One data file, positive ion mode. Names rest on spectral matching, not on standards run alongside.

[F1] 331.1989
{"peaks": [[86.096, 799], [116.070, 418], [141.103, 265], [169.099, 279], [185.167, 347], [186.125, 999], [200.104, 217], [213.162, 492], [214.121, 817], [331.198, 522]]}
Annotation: Ion C14H27N4O5+, likely [M+H]+ of C14H26N4O5; structure open. (p = 0.95). Eluted at 1.9 min.

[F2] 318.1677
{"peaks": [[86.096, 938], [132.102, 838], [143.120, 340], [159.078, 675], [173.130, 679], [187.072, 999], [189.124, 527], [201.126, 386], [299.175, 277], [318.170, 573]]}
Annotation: Main product ions: 187.072 C7H11N2O4+, 173.130 C8H17N2O2+, 132.102 C6H14NO2+, 86.096 C5H12N+. Ion C13H24N3O6+, likely [M+H]+ of C13H23N3O6; structure open. (p = 0.95). Eluted at 1.9 min.

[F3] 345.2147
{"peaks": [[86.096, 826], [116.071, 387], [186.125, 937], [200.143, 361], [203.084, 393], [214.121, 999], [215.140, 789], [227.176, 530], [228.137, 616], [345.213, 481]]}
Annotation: Main product ions: 215.140 C10H19N2O3+, 186.125 C8H16N3O2+, 86.096 C5H12N+. Ion C15H29N4O5+, likely [M+H]+ of C15H28N4O5; structure open. (p = 0.97). Eluted at 2.3 min.
Candidates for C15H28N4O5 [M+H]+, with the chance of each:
  Asn-Val-Ile, CCC(C)C(NC(=O)C(NC(=O)C(N)CC(N)=O)C(C)C)C(=O)O, p=7%
  Asn-Val-Leu, CC(C)CC(NC(=O)C(NC(=O)C(N)CC(N)=O)C(C)C)C(=O)O, p=5%
  Asn-Ile-Val, CCC(C)C(NC(=O)C(N)CC(N)=O)C(=O)NC(C(=O)O)C(C)C, p=3%
  something else, p=85%

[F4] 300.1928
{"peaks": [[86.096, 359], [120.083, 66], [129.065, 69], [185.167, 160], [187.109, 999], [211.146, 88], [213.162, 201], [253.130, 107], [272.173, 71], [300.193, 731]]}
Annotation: Ion C14H26N3O4+, likely [M+H]+ of C14H25N3O4; structure open. (p = 0.94). Eluted at 2.0 min.
Candidates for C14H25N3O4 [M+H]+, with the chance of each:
  Ile-Pro-Ala, CCC(C)C(N)C(=O)N1CCCC1C(=O)NC(C)C(=O)O, p=15%
  Leu-Pro-Ala, CC(C)CC(N)C(=O)N1CCCC1C(=O)NC(C)C(=O)O, p=10%
  something else, p=75%

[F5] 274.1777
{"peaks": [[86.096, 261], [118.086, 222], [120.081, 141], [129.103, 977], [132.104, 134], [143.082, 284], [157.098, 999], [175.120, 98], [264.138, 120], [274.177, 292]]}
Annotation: Ion C12H24N3O4+, likely [M+H]+ of C12H23N3O4; structure open. (p = 0.99). Eluted at 1.9 min.

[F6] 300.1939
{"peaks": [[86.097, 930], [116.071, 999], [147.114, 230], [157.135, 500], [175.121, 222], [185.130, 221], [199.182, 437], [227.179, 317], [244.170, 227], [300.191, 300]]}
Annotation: Ion C14H26N3O4+, likely [M+H]+ of C14H25N3O4; structure open. (p = 0.96). Eluted at 2.2 min.

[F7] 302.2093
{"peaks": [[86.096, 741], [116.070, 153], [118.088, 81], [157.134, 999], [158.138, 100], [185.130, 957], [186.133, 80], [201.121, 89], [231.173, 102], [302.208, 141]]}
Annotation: Ion C14H28N3O4+, likely [M+H]+ of C14H27N3O4; structure open. (p = 0.92). Eluted at 2.3 min.
Candidates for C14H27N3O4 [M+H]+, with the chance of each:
  Ala-Ile-Val, CCC(C)C(NC(=O)C(C)N)C(=O)NC(C(=O)O)C(C)C, p=6%
  Ala-Leu-Val, CC(C)CC(NC(=O)C(C)N)C(=O)NC(C(=O)O)C(C)C, p=4%
  something else, p=90%

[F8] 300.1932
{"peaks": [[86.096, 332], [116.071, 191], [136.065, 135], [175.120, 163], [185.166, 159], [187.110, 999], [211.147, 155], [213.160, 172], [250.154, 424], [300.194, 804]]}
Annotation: Ion C14H26N3O4+, likely [M+H]+ of C14H25N3O4; structure open. (p = 0.92). Eluted at 2.0 min.
Candidates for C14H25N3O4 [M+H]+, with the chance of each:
  Ile-Pro-Ala, CCC(C)C(N)C(=O)N1CCCC1C(=O)NC(C)C(=O)O, p=14%
  Leu-Pro-Ala, CC(C)CC(N)C(=O)N1CCCC1C(=O)NC(C)C(=O)O, p=10%
  something else, p=76%

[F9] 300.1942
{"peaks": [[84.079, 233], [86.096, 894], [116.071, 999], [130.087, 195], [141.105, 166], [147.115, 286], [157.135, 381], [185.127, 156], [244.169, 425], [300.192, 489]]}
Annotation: Peaks explained: 116.071 C5H10NO2+, 86.096 C5H12N+. Ion C14H26N3O4+, likely [M+H]+ of C14H25N3O4; structure open. (p = 0.94). Eluted at 2.2 min.

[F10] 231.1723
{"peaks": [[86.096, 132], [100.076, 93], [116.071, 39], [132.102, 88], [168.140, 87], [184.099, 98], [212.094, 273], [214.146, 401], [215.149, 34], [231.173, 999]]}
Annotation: Main product ions: 214.146 C11H20NO3+, 86.096 C5H12N+. Ion C11H23N2O3+, likely [M+H]+ of C11H22N2O3; structure open. Likely class: Carboxylic acids and derivatives. (p = 0.99). Eluted at 2.1 min.
Candidates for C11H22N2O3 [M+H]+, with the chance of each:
  2-(5-aminopentanoylamino)-4-methylpentanoic acid, CC(C)CC(NC(=O)CCCCN)C(=O)O, p=36%
  2-(5-aminopentanoylamino)-3-methylpentanoic acid, CCC(C)C(NC(=O)CCCCN)C(=O)O (in silico), p=3%
  something else, p=61%

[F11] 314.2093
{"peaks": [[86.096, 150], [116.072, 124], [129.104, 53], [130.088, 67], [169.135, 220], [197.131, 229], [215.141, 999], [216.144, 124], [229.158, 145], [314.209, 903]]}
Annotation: Ion C15H28N3O4+, likely [M+H]+ of C15H27N3O4; structure open. (p = 0.92). Eluted at 2.1 min.
Candidates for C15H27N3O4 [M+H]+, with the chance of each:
  Val-Pro-Val, CC(C)C(N)C(=O)N1CCCC1C(=O)NC(C(=O)O)C(C)C, p=10%
  something else, p=90%

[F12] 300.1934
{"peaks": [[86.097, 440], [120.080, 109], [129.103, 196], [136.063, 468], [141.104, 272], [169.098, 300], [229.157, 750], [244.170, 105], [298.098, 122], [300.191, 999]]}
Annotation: Ion C14H26N3O4+, likely [M+H]+ of C14H25N3O4; structure open. (p = 0.95). Eluted at 2.1 min.
Candidates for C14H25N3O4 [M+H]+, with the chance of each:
  Ala-Pro-Ile, CCC(C)C(NC(=O)C1CCCN1C(=O)C(C)N)C(=O)O, p=14%
  Ala-Pro-Leu, CC(C)CC(NC(=O)C1CCCN1C(=O)C(C)N)C(=O)O, p=7%
  something else, p=79%

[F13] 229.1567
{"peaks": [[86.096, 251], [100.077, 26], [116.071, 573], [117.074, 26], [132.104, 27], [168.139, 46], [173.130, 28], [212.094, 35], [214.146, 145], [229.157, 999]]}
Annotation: Ion C11H21N2O3+, likely [M+H]+ of C11H20N2O3; structure open. Likely class: Carboxylic acids and derivatives. (p = 0.99). Eluted at 2.1 min.
Candidates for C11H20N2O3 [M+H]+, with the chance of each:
  H-Ile-Pro-OH, CCC(C)C(N)C(=O)N1CCCC1C(=O)O, p=6%
  Leucylproline, CC(C)CC(N)C(=O)N1CCCC1C(=O)O, p=4%
  something else, p=90%

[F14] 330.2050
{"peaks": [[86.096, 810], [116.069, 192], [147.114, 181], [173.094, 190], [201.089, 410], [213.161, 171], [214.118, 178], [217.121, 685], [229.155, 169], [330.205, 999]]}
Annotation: Assigned ions: 217.121 C9H17N2O4+, 86.096 C5H12N+. Ion C15H28N3O5+, likely [M+H]+ of C15H27N3O5; structure open. (p = 0.95). Eluted at 2.0 min.
Candidates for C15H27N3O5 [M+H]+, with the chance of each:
  Ile-Pro-Thr, CCC(C)C(N)C(=O)N1CCCC1C(=O)NC(C(=O)O)C(C)O, p=20%
  Leu-Pro-Thr, CC(C)CC(N)C(=O)N1CCCC1C(=O)NC(C(=O)O)C(C)O, p=6%
  Ile-Thr-Pro, CCC(C)C(N)C(=O)NC(C(=O)N1CCCC1C(=O)O)C(C)O, p=3%
  something else, p=71%

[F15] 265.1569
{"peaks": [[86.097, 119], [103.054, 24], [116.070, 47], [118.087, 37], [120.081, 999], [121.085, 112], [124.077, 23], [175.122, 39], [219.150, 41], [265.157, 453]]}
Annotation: Level 3: C14H20N2O3 | [M+H]+ | Phenylalanylvaline or isomer | CC(C)C(NC(=O)C(N)Cc1ccccc1)C(=O)O. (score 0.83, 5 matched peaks). Eluted at 2.2 min.

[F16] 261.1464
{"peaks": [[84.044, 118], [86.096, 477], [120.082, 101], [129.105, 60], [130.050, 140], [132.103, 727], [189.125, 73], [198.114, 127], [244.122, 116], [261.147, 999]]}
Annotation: Level 3: C11H20N2O5 | [M+H]+ | gamma-Glutamylleucine or isomer | CC(C)CC(N=C(O)CCC(N)C(=O)O)C(=O)O. Belongs to Carboxylic acids and derivatives. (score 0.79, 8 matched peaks). Eluted at 2.0 min.

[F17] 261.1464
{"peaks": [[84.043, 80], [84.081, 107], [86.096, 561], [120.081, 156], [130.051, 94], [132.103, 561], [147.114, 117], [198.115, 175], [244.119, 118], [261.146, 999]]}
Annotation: Assigned ions: 244.119 C11H18NO5+, 198.115 C10H16NO3+, 132.103 C6H14NO2+, 86.096 C5H12N+. C11H20N2O5, [M+H]+: gamma-Glutamylleucine or an isomer (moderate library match). CC(C)CC(N=C(O)CCC(N)C(=O)O)C(=O)O. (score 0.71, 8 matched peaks). Eluted at 2.0 min.

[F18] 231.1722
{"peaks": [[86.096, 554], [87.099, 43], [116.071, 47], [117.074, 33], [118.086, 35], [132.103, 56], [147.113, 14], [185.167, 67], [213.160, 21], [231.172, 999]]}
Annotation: Ion formula C11H23N2O3+; adduct and structure open. Likely class: Carboxylic acids and derivatives. (p = 1.00). Eluted at 1.9 min.

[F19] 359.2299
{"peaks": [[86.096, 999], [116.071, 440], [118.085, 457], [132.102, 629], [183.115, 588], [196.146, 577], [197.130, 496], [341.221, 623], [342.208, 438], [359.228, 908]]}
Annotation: Peaks explained: 341.221 C16H29N4O4+, 183.115 C9H15N2O2+, 132.102 C6H14NO2+, 86.096 C5H12N+. Ion C16H31N4O5+, likely [M+H]+ of C16H30N4O5; structure open. (p = 0.99). Eluted at 2.3 min.

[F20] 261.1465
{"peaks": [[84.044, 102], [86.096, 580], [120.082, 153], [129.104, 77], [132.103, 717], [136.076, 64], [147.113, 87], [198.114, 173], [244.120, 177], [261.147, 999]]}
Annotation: Formula C11H20N2O5, ion [M+H]+. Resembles gamma-Glutamylleucine (CC(C)CC(N=C(O)CCC(N)C(=O)O)C(=O)O) but not peak for peak; possibly an isomer. Belongs to Carboxylic acids and derivatives. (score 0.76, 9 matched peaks). Eluted at 2.1 min.

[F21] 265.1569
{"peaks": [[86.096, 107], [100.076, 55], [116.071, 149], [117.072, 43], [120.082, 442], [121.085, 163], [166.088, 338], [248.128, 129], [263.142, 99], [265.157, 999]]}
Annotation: Ion C14H21N2O3+, likely [M+H]+ of C14H20N2O3; structure open. (p = 0.93). Eluted at 2.3 min.
Candidates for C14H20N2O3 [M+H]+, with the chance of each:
  Valylphenylalanine, CC(C)C(N)C(=O)NC(Cc1ccccc1)C(=O)O, p=30%
  something else, p=70%

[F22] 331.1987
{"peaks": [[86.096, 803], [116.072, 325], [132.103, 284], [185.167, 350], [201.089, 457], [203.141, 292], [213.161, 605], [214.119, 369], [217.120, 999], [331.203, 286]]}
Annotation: Fragment formulas: 217.120 C9H17N2O4+, 213.161 C11H21N2O2+, 201.089 C8H13N2O4+, 86.096 C5H12N+. Ion C14H27N4O5+, likely [M+H]+ of C14H26N4O5; structure open. (p = 0.97). Eluted at 2.0 min.

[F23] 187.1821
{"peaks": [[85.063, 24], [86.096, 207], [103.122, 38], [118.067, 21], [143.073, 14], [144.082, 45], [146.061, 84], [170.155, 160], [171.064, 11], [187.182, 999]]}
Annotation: Main product ions: 170.155 C10H20NO+, 103.122 C5H15N2+, 86.096 C5H12N+. Ion C10H23N2O+, likely [M+H]+ of C10H22N2O; structure open. Likely class: Carboximidic acids and derivatives. (p = 0.97). Eluted at 2.0 min.
Candidates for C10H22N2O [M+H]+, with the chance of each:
  C5:0 Cadaverine, CCCCC(=O)NCCCCCN (in silico), p=8%
  N-(5-aminopentyl)-3-methylbutanamide, CC(C)CC(=O)NCCCCCN (in silico), p=4%
  something else, p=88%

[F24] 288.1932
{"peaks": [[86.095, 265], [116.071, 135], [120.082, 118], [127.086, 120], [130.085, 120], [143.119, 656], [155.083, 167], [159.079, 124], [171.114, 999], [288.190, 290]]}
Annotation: Ion C13H26N3O4+, likely [M+H]+ of C13H25N3O4; structure open. (p = 0.98). Eluted at 2.0 min.
Candidates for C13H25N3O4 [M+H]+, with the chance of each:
  Gly-Leu-Val, CC(C)CC(NC(=O)CN)C(=O)NC(C(=O)O)C(C)C, p=6%
  Gly-Ile-Val, CCC(C)C(NC(=O)CN)C(=O)NC(C(=O)O)C(C)C, p=4%
  something else, p=90%

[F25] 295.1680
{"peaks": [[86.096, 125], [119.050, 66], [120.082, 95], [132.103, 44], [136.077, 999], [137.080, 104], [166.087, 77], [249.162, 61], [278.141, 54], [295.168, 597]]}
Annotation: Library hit: H-Tyr-Leu-OH; C15H22N2O4; [M+H]+; CC(C)CC(NC(=O)C(N)Cc1ccc(O)cc1)C(=O)O. Could also be H-Tyr-Ile-OH (CCC(C)C(NC(=O)C(N)Cc1ccc(O)cc1)C(=O)O). Class: Organic acids and derivatives > Carboxylic acids and derivatives. Eluted at 2.1 min.

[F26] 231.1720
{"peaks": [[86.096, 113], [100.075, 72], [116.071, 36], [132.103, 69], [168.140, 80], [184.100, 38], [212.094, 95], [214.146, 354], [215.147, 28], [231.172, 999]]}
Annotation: Ion C11H23N2O3+, likely [M+H]+ of C11H22N2O3; structure open. Likely class: Carboxylic acids and derivatives. (p = 0.99). Eluted at 2.1 min.
Candidates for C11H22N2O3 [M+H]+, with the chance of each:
  2-(5-aminopentanoylamino)-4-methylpentanoic acid, CC(C)CC(NC(=O)CCCCN)C(=O)O, p=36%
  2-(5-aminopentanoylamino)-3-methylpentanoic acid, CCC(C)C(NC(=O)CCCCN)C(=O)O (in silico), p=3%
  something else, p=61%

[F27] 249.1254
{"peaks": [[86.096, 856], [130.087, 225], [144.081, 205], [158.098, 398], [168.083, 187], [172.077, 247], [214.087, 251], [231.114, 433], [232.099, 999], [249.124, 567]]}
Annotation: Best ion formula, uncertain: C13H17N2O3+. Another ion of the same compound would help confirm this. (p = 0.81). Eluted at 2.1 min.

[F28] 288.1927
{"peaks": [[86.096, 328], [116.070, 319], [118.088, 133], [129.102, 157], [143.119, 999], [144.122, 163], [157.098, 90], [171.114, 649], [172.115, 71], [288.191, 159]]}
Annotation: Ion C13H26N3O4+, likely [M+H]+ of C13H25N3O4; structure open. (p = 0.99). Eluted at 2.2 min.
Candidates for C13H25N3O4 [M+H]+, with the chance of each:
  Gly-Ile-Val, CCC(C)C(NC(=O)CN)C(=O)NC(C(=O)O)C(C)C, p=17%
  Gly-Leu-Val, CC(C)CC(NC(=O)CN)C(=O)NC(C(=O)O)C(C)C, p=9%
  Gly-Val-Ile, CCC(C)C(NC(=O)C(NC(=O)CN)C(C)C)C(=O)O, p=3%
  something else, p=71%

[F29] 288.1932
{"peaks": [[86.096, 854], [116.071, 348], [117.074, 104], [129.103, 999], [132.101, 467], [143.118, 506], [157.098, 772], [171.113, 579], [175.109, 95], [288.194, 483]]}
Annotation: Main product ions: 157.098 C7H13N2O2+, 129.103 C6H13N2O+, 86.096 C5H12N+. Ion C13H26N3O4+, likely [M+H]+ of C13H25N3O4; structure open. Likely class: Carboxylic acids and derivatives. (p = 0.99). Eluted at 2.3 min.
Candidates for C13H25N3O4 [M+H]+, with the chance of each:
  Gly-Val-Leu, CC(C)CC(NC(=O)C(NC(=O)CN)C(C)C)C(=O)O, p=16%
  Gly-Leu-Val, CC(C)CC(NC(=O)CN)C(=O)NC(C(=O)O)C(C)C, p=11%
  Gly-Val-Ile, CCC(C)C(NC(=O)C(NC(=O)CN)C(C)C)C(=O)O, p=9%
  Gly-Ile-Val, CCC(C)C(NC(=O)CN)C(=O)NC(C(=O)O)C(C)C, p=7%
  something else, p=57%

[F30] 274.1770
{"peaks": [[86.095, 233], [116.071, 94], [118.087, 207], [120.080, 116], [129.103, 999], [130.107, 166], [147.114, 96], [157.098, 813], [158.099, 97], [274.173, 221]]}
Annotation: Peaks explained: 157.098 C7H13N2O2+, 129.103 C6H13N2O+, 86.095 C5H12N+. Ion C12H24N3O4+, likely [M+H]+ of C12H23N3O4; structure open. (p = 0.98). Eluted at 1.9 min.

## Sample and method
Organism or sample type: Mus musculus
MS platform: maXis
Preparation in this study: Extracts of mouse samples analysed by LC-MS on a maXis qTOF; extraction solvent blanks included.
Genotype: Rag1 knockout
Model: MUP-uPA
Project: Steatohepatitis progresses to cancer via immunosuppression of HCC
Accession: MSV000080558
